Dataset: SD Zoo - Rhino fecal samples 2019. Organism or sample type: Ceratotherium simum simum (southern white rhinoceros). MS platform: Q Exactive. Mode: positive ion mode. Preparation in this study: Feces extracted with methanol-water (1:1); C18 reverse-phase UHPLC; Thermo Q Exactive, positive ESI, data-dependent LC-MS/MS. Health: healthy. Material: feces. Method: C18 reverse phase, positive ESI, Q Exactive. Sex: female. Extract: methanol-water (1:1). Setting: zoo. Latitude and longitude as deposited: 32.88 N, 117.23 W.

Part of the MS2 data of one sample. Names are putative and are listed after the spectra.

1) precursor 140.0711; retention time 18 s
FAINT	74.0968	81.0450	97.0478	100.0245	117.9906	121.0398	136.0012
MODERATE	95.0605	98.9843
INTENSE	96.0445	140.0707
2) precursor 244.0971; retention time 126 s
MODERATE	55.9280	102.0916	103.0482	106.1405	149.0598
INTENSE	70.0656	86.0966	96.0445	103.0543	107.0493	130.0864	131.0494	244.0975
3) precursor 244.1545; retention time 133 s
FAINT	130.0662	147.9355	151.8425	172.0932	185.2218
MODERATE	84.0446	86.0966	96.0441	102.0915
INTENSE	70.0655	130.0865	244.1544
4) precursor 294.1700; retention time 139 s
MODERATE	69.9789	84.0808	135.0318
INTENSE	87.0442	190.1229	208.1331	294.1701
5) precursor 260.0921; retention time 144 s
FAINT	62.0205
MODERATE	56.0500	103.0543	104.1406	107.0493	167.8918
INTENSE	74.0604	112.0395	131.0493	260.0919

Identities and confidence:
1 (140.0711): Ion formula C7H10NO2+; adduct and structure open. May be an in-source fragment.
2 (244.0971): Best ion formula, uncertain: C14H14NO3+.
Possible structures for C14H14NO3 [M]+ (probability): 2-(3-hydroxypyridin-1-ium-1-yl)-3-phenylpropanoate, O=C(O)C(Cc1ccccc1)[n+]1cccc(O)c1, p=0.30; not listed, p=0.70
3 (244.1545): Ion formula C12H22NO4+; adduct and structure open.
4 (294.1700): Fragments: 208.1331 C12H18NO2+, 190.1229 C12H16NO+, 87.0442 C4H7O2+, 84.0808 C5H10N+. Ion formula C16H24NO4+; adduct and structure open. (p = 0.98)
5 (260.0921): Ion formula C14H14NO4+; adduct and structure open.
